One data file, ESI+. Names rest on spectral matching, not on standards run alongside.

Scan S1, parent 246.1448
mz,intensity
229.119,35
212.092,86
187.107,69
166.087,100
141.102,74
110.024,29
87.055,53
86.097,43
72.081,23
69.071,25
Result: Ion C10H20N3O4+, likely [M+H]+ of C10H19N3O4; structure open. Likely class: Carboxylic acids and derivatives. Estimated probability 0.99. Retention time: 32 s.
Ranked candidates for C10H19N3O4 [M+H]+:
- Asparaginyl-Isoleucine, CCC(C)C(NC(=O)C(N)CC(N)=O)C(=O)O: 0.11
- Asn-Leu, CC(C)CC(NC(=O)C(N)CC(N)=O)C(=O)O: 0.05
- none of these: 0.84
Peaks:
- 69.071 C5H9+
- 72.081 C4H10N+
- 86.097 C5H12N+
- 87.055 C3H7N2O+
- 110.024 C5H4NO2+
- 141.102 C7H13N2O+
- 166.087 C9H12NO2+ loss of CH8N2O2
- 187.107 C8H15N2O3+ loss of C2H5NO
- 229.119 C10H17N2O4+ loss of NH3

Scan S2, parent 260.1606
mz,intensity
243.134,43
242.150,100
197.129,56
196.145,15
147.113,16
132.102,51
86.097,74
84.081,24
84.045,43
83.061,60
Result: Ion C11H22N3O4+, likely [M+H]+ of C11H21N3O4; structure open. Estimated probability 0.96. Retention time: 33 s.
Ranked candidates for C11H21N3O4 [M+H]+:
- Gln-Ile, CCC(C)C(NC(=O)C(N)CCC(N)=O)C(=O)O: 0.10
- Gln-Leu, CC(C)CC(NC(=O)C(N)CCC(N)=O)C(=O)O: 0.06
- none of these: 0.84
Peaks:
- 83.061 C4H7N2+
- 84.045 C4H6NO+
- 84.081 C5H10N+
- 86.097 C5H12N+
- 132.102 C6H14NO2+
- 147.113 C6H15N2O2+
- 196.145 C10H18N3O+ loss of CH2O2 + H2O
- 197.129 C10H17N2O2+ loss of CH5NO2
- 242.150 C11H20N3O3+ loss of H2O
- 243.134 C11H19N2O4+ loss of NH3

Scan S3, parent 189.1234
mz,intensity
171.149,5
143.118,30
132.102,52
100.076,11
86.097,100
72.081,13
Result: Ion C8H17N2O3+, likely [M+H]+ of C8H16N2O3; structure open. Estimated probability 0.95. Retention time: 36 s.
Ranked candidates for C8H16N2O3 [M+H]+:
- Gly-Ile, CCC(C)C(NC(=O)CN)C(=O)O: 0.15
- Gly-Leu, CC(C)CC(NC(=O)CN)C(=O)O: 0.12
- none of these: 0.73
Peaks:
- 72.081 C4H10N+
- 86.097 C5H12N+
- 100.076 C5H10NO+ loss of C3H7NO2
- 132.102 C6H14NO2+ loss of C2H3NO
- 143.118 C7H15N2O+ loss of CH2O2

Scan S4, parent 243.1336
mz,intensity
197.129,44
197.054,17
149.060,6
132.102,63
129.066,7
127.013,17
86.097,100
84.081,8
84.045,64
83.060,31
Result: Ion formula C11H19N2O4+; adduct and structure open. Estimated probability 1.00. Retention time: 36 s.
Peaks:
- 83.060 C4H7N2+
- 84.045 C4H6NO+
- 84.081 C5H10N+
- 86.097 C5H12N+
- 129.066 C5H9N2O2+
- 132.102 C6H14NO2+
- 149.060 C9H9O2+ loss of C2H10N2O2
- 197.129 C10H17N2O2+ loss of CH2O2

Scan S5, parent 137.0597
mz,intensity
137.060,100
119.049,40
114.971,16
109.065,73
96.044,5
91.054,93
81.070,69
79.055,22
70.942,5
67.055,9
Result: Ion formula C8H9O2+; adduct and structure open. Estimated probability 1.00. Retention time: 37 s.
Peaks:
- 67.055 C5H7+ loss of C3H2O2
- 79.055 C6H7+ loss of C2H2O2
- 81.070 C6H9+ loss of C2O2
- 91.054 C7H7+ loss of CH2O2
- 109.065 C7H9O+ loss of CO
- 119.049 C8H7O+ loss of H2O
- 137.060 precursor

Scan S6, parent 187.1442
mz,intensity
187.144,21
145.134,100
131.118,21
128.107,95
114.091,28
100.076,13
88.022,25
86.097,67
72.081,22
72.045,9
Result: Level 2: N-(5-acetamidopentyl)acetamide | C9H18N2O2 | [M+H]+ | CC(=O)NCCCCCNC(C)=O. Retention time: 38 s.
Peaks:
- 72.045 C3H6NO+
- 72.081 C4H10N+
- 86.097 C5H12N+
- 100.076 C5H10NO+ from *CCCNC(C)=O
- 114.091 C6H12NO+ from *CCCCNC(C)=O
- 128.107 C7H14NO+ from *CCCCCNC(C)=O
- 131.118 C6H15N2O+ loss of C3H4O
- 145.134 C7H17N2O+ loss of C2H2O
- 187.144 precursor

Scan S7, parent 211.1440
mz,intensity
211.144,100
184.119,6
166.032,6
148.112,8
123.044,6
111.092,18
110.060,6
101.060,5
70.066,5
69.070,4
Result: Ion formula C11H19N2O2+; adduct and structure open. Estimated probability 0.98. Retention time: 38 s.
Peaks:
- 69.070 C5H9+
- 70.066 C4H8N+
- 101.060 C5H9O2+
- 110.060 C6H8NO+
- 111.092 C6H11N2+
- 123.044 C7H7O2+ loss of C4H12N2
- 148.112 C10H14N+ loss of CH5NO2
- 211.144 precursor

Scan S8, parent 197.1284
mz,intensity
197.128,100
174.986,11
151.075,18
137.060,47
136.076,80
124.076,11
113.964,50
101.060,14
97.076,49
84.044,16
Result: Ion formula C10H17N2O2+; adduct and structure open. Estimated probability 0.98. Retention time: 39 s.
Peaks:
- 84.044 C4H6NO+
- 97.076 C5H9N2+
- 101.060 C5H9O2+ loss of C5H8N2
- 124.076 C7H10NO+ loss of C3H7NO
- 136.076 C8H10NO+ loss of C2H7NO
- 137.060 C8H9O2+ loss of C2H8N2
- 151.075 C9H11O2+ loss of CH6N2
- 197.128 precursor

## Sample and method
Organism: Rattus norvegicus
Acquired on: Q Exactive
Preparation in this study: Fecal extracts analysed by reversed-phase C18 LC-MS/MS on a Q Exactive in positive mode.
Setting: chronic disruption of rhythms
Treatment: control diet
Material: feces
Project: ONR Primary - Rat - fecal
